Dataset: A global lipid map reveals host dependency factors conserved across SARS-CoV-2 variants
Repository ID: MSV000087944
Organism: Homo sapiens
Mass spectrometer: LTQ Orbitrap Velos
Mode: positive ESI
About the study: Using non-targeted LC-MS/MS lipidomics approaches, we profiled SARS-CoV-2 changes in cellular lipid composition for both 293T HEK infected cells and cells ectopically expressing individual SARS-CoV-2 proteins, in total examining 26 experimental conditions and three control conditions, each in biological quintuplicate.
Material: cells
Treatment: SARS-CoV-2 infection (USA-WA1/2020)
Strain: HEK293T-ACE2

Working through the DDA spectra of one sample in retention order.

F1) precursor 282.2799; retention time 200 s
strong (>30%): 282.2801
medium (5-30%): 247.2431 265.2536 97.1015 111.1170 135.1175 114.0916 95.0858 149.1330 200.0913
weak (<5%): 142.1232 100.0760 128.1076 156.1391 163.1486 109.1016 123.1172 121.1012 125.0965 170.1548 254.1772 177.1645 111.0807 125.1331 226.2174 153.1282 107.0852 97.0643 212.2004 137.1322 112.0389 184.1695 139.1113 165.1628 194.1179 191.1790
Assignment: [M+H]+ of FA 18:1 amide, C18H35NO; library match, given at the level the spectrum supports. The chain is known only by its carbons and double bonds. Class: fatty acid amide.
Peak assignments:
  95.0858 = C7H11+
  97.0643 = C6H9O+
  97.1015 = C7H13+
  100.0760 = C5H10NO+
  107.0852 = C8H11+
  109.1016 = C8H13+
  111.0807 = C7H11O+
  111.1170 = C8H15+
  114.0916 = C6H12NO+
  121.1012 = C9H13+
  123.1172 = C9H15+
  125.0965 = C8H13O+
  125.1331 = C9H17+
  128.1076 = C7H14NO+
  135.1175 = C10H15+
  137.1322 = C10H17+
  139.1113 = C9H15O+
  142.1232 = C8H16NO+
  149.1330 = C11H17+
  153.1282 = C10H17O+
  156.1391 = C9H18NO+
  170.1548 = C10H20NO+
  184.1695 = C11H22NO+
  226.2174 = C14H28NO+
  247.2431 = C18H31+
  265.2536 = C18H33O+
  282.2801 = C18H36NO+ precursor

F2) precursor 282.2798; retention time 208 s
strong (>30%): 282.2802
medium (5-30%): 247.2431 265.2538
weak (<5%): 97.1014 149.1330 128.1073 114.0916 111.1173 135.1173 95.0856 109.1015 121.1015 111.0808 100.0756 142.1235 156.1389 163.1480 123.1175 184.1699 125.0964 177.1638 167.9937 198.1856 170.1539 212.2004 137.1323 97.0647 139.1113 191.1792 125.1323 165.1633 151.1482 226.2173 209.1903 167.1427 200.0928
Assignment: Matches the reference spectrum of FA 18:1 amide: C18H35NO, ion [M+H]+. (fatty acid amide).
Peak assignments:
  95.0856 = C7H11+
  97.0647 = C6H9O+
  97.1014 = C7H13+
  100.0756 = C5H10NO+
  109.1015 = C8H13+
  111.0808 = C7H11O+
  111.1173 = C8H15+
  114.0916 = C6H12NO+
  121.1015 = C9H13+
  123.1175 = C9H15+
  125.0964 = C8H13O+
  125.1323 = C9H17+
  128.1073 = C7H14NO+
  135.1173 = C10H15+
  137.1323 = C10H17+
  139.1113 = C9H15O+
  142.1235 = C8H16NO+
  149.1330 = C11H17+
  151.1482 = C11H19+
  156.1389 = C9H18NO+
  165.1633 = C12H21+
  167.1427 = C11H19O+
  170.1539 = C10H20NO+
  184.1699 = C11H22NO+
  198.1856 = C12H24NO+
  226.2173 = C14H28NO+
  247.2431 = C18H31+
  265.2538 = C18H33O+
  282.2802 = C18H36NO+ precursor

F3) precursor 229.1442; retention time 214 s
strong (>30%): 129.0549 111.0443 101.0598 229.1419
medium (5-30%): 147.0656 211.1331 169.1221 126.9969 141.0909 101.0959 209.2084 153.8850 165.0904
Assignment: C12H21O4+; most likely C12H20O4 as [M+H]+. No structure assigned. Confidence 0.72.
Possible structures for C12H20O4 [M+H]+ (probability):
  1,8-dioxacyclotetradecane-2,7-dione, O=C1CCCCC(=O)OCCCCCCO1 (0.06)
  2-pentyl-1,3-dioxonane-4,9-dione, CCCCCC1OC(=O)CCCCC(=O)O1 (0.06)
  C=CCCCCOC(=O)CCCCC(=O)O (in silico) (0.06)
  other (0.82)
Peak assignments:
  101.0598 = C5H9O2+
  101.0959 = C6H13O+
  111.0443 = C6H7O2+
  129.0549 = C6H9O3+
  141.0909 = C8H13O2+
  147.0656 = C6H11O4+
  169.1221 = C10H17O2+
  211.1331 = C12H19O3+
  229.1419 = C12H21O4+ precursor

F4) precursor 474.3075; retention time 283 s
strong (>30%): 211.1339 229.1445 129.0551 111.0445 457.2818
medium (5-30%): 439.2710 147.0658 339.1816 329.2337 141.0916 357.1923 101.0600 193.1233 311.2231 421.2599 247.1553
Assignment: The ion is C24H44NO8+. Confidence 0.97.
Peak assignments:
  101.0600 = C5H9O2+
  111.0445 = C6H7O2+
  129.0551 = C6H9O3+
  141.0916 = C8H13O2+
  147.0658 = C6H11O4+
  193.1233 = C12H17O2+
  211.1339 = C12H19O3+
  229.1445 = C12H21O4+
  247.1553 = C12H23O5+
  311.2231 = C18H31O4+
  329.2337 = C18H33O5+
  357.1923 = C18H29O7+
  421.2599 = C24H37O6+
  439.2710 = C24H39O7+
  457.2818 = C24H41O8+

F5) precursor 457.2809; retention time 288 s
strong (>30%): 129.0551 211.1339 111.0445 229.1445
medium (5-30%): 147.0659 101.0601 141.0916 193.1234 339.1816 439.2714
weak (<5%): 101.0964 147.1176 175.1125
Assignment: Best ion formula, uncertain: C24H41O8+. Confidence 0.82.
Peak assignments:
  101.0601 = C5H9O2+
  101.0964 = C6H13O+
  111.0445 = C6H7O2+
  129.0551 = C6H9O3+
  141.0916 = C8H13O2+
  147.0659 = C6H11O4+
  147.1176 = C11H15+
  175.1125 = C12H15O+
  193.1234 = C12H17O2+
  211.1339 = C12H19O3+
  229.1445 = C12H21O4+
  339.1816 = C18H27O6+
  439.2714 = C24H39O7+

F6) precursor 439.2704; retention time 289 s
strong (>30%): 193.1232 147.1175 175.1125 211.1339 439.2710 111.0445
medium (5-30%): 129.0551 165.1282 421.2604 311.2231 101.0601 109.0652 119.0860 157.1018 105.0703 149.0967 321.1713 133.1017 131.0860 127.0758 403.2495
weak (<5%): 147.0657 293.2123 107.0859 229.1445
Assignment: The ion is C24H39O7+. Confidence 0.96.
Peak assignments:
  101.0601 = C5H9O2+
  105.0703 = C8H9+
  107.0859 = C8H11+
  109.0652 = C7H9O+
  111.0445 = C6H7O2+
  119.0860 = C9H11+
  127.0758 = C7H11O2+
  129.0551 = C6H9O3+
  131.0860 = C10H11+
  133.1017 = C10H13+
  147.0657 = C6H11O4+
  147.1175 = C11H15+
  149.0967 = C10H13O+
  157.1018 = C12H13+
  165.1282 = C11H17O+
  175.1125 = C12H15O+
  193.1232 = C12H17O2+
  211.1339 = C12H19O3+
  229.1445 = C12H21O4+
  293.2123 = C18H29O3+
  311.2231 = C18H31O4+
  321.1713 = C18H25O5+
  403.2495 = C24H35O5+
  421.2604 = C24H37O6+
  439.2710 = C24H39O7+ precursor

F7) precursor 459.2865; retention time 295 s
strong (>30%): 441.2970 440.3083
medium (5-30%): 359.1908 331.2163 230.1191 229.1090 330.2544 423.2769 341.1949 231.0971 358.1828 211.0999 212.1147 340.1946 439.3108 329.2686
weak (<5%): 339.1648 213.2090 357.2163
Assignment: No confident match or formula.

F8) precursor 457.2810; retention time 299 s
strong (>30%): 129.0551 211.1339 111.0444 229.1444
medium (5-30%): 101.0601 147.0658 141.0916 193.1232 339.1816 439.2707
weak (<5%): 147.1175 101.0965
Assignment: Best ion formula, uncertain: C24H41O8+. Confidence 0.82.
Peak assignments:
  101.0601 = C5H9O2+
  101.0965 = C6H13O+
  111.0444 = C6H7O2+
  129.0551 = C6H9O3+
  141.0916 = C8H13O2+
  147.0658 = C6H11O4+
  147.1175 = C11H15+
  193.1232 = C12H17O2+
  211.1339 = C12H19O3+
  229.1444 = C12H21O4+
  339.1816 = C18H27O6+
  439.2707 = C24H39O7+

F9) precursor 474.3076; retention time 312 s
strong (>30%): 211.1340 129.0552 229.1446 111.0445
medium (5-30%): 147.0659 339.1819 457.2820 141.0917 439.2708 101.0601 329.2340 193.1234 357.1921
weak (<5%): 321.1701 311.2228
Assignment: The ion is C24H44NO8+. Confidence 0.97.
Peak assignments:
  101.0601 = C5H9O2+
  111.0445 = C6H7O2+
  129.0552 = C6H9O3+
  141.0917 = C8H13O2+
  147.0659 = C6H11O4+
  193.1234 = C12H17O2+
  211.1340 = C12H19O3+
  229.1446 = C12H21O4+
  311.2228 = C18H31O4+
  329.2340 = C18H33O5+
  357.1921 = C18H29O7+
  439.2708 = C24H39O7+
  457.2820 = C24H41O8+

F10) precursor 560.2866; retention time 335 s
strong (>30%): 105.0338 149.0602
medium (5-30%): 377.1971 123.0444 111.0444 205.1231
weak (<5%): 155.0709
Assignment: C30H42NO9+; most likely C30H38O9 as [M+NH4]+. No structure assigned. Confidence 0.82.
Peak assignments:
  105.0338 = C7H5O+
  111.0444 = C6H7O2+
  123.0444 = C7H7O2+
  149.0602 = C9H9O2+
  155.0709 = C8H11O3+
  205.1231 = C13H17O2+
  377.1971 = C21H29O6+

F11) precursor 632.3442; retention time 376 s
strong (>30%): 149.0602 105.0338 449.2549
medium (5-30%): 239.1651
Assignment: C34H50NO10+; most likely C34H46O10 as [M+NH4]+. No structure assigned. Class: Benzene and substituted derivatives. Confidence 0.95.
Possible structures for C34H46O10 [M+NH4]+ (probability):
  O=C(CCCCCCCCCCC(=O)OCCOCCOC(=O)c1ccccc1)OCCOCCOC(=O)c1ccccc1 (in silico) (0.21)
  other (0.79)
Peak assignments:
  105.0338 = C7H5O+
  149.0602 = C9H9O2+
  239.1651 = C14H23O3+
  449.2549 = C25H37O7+

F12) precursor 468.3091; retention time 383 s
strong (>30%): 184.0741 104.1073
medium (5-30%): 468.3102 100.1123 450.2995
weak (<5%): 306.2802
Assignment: lysophosphatidylcholine; LPC 14:0; C22H46NO7P; [M+H]+.
Peak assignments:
  100.1123 = C6H14N+
  104.1073 = C5H14NO+
  184.0741 = C5H15NO4P+
  306.2802 = C20H36NO+
  450.2995 = C22H45NO6P+
  468.3102 = C22H47NO7P+ precursor

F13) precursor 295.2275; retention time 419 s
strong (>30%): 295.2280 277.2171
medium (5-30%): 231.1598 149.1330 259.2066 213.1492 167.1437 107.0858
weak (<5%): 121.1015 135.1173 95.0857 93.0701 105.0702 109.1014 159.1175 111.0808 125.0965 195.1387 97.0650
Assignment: The ion is C18H31O3+. Confidence 1.00.
Peak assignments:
  93.0701 = C7H9+
  95.0857 = C7H11+
  97.0650 = C6H9O+
  105.0702 = C8H9+
  107.0858 = C8H11+
  109.1014 = C8H13+
  111.0808 = C7H11O+
  121.1015 = C9H13+
  125.0965 = C8H13O+
  135.1173 = C10H15+
  149.1330 = C11H17+
  159.1175 = C12H15+
  167.1437 = C11H19O+
  195.1387 = C12H19O2+
  213.1492 = C12H21O3+
  259.2066 = C18H27O+
  277.2171 = C18H29O2+
  295.2280 = C18H31O3+ precursor

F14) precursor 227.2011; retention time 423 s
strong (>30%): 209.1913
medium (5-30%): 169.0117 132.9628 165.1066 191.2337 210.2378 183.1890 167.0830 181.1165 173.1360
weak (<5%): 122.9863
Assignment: The ion is C14H27O2+. Confidence 0.93.
Peak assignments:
  209.1913 = C14H25O+

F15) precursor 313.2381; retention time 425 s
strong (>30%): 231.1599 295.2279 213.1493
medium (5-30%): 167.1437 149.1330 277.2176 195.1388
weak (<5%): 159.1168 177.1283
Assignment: The ion is C18H33O4+. Confidence 1.00.
Possible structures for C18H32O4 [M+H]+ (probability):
  C=CCCCCOC(=O)CCCCCCCCCCC(=O)O (in silico) (0.07)
  1,8-dioxacycloicosane-9,20-dione, O=C1CCCCCCCCCCC(=O)OCCCCCCO1 (0.05)
  other (0.88)
Peak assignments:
  149.1330 = C11H17+
  159.1168 = C12H15+
  167.1437 = C11H19O+
  195.1388 = C12H19O2+
  213.1493 = C12H21O3+
  231.1599 = C12H23O4+
  277.2176 = C18H29O2+
  295.2279 = C18H31O3+

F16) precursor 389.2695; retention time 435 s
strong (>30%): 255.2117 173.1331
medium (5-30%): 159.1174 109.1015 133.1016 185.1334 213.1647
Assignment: The ion is C24H37O4+. Class: Prenol lipids. Confidence 1.00.
Peak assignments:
  109.1015 = C8H13+
  133.1016 = C10H13+
  159.1174 = C12H15+
  173.1331 = C13H17+
  185.1334 = C14H17+
  213.1647 = C16H21+
  255.2117 = C19H27+

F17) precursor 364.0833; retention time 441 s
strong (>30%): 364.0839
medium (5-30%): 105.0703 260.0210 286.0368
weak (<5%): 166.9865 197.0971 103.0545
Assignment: C21H18NOS2+; most likely C21H17NOS2 as [M+H]+. No structure assigned. Class: Benzothiazoles. Confidence 0.98.
Peak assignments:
  103.0545 = C8H7+
  105.0703 = C8H9+
  197.0971 = C14H13O+
  260.0210 = C13H10NOS2+
  286.0368 = C15H12NOS2+
  364.0839 = C21H18NOS2+ precursor

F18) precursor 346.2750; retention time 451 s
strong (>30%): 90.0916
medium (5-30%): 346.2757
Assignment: The ion is C22H36NO2+. Confidence 0.96.
Peak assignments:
  90.0916 = C4H12NO+
  346.2757 = C22H36NO2+ precursor
